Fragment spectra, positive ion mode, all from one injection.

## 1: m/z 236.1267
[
120.081=45 [C8H10N+]
166.049=7 [C8H8NO3+]
166.086=100 [C9H12NO2+]
190.087=4
190.120=20 [C12H16NO+]
219.098=3
236.127=27 [precursor]
]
Ion formula probably C13H18NO3+. Class: Carboxylic acids and derivatives. RT 3.5 min.
Ranked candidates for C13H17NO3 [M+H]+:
  2-(2-methylpropanoylamino)-3-phenylpropanoic acid, CC(C)C(=O)NC(Cc1ccccc1)C(=O)O 0.29
  Phe-C4:0, CCCC(=O)NC(Cc1ccccc1)C(=O)O 0.16
  something else 0.55

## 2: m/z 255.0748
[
154.060=3
163.071=3
181.075=31 [C12H9N2+]
182.079=4
209.070=14 [C13H9N2O+]
227.079=88 [C13H11N2O2+]
228.086=13
237.067=3
238.066=3
255.075=100 [precursor]
]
The ion is C14H11N2O3+. RT 4.0 min.

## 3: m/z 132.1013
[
86.096=48 [C5H12N+]
87.979=4
132.101=100 [precursor]
]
The ion is C6H14NO2+. Class: Carboxylic acids and derivatives. RT 6.5 min.
Ranked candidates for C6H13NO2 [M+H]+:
  Isoleucine, CCC(C)C(N)C(=O)O 0.06
  Leucine, CC(C)CC(N)C(=O)O 0.06
  something else 0.88

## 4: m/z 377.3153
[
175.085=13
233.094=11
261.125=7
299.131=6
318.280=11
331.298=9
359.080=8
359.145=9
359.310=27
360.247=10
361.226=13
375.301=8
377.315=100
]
Unknown. RT 7.3 min.

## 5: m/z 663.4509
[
251.050=5
291.216=1
307.106=2
327.075=23 [C18H16O4P+]
328.085=8
383.097=4
383.138=24 [C22H24O4P+]
384.154=2
439.202=29 [C26H32O4P+]
440.140=1
440.209=7
456.931=2
493.225=2
495.178=2
495.266=47 [C30H40O4P+]
496.265=9
497.232=2
497.275=5 [C30H42O4P+]
498.288=2
551.209=2
551.326=25 [C34H48O4P+]
552.283=2
552.338=6
553.339=3 [C34H50O4P+]
607.289=2
607.390=20 [C38H56O4P+]
608.401=17
609.386=2
663.457=100 [precursor]
]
Formula C42H63O4P, ion [M+H]+. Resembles Tris(2,4-di-tert-butylphenyl)phosphate (CC(C)(C)c1ccc(OP(=O)(Oc2ccc(C(C)(C)C)cc2C(C)(C)C)Oc2ccc(C(C)(C)C)cc2C(C)(C)C)c(C(C)(C)C)c1) but not peak for peak; possibly an isomer. Class: Organic acids and derivatives > Organic phosphoric acids and derivatives. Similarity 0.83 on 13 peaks. RT 9.0 min.

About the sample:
Species: Staphylococcus pasteuri
MS platform: maXis
Preparation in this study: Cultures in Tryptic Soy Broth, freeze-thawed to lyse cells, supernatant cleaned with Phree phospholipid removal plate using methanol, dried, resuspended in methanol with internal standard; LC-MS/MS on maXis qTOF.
Setting: healthy human skin isolate
Material: bacterial culture supernatant extract
Extract: methanol
Medium: Tryptic Soy Broth
Study: Staphylococcus healthy skin isolates
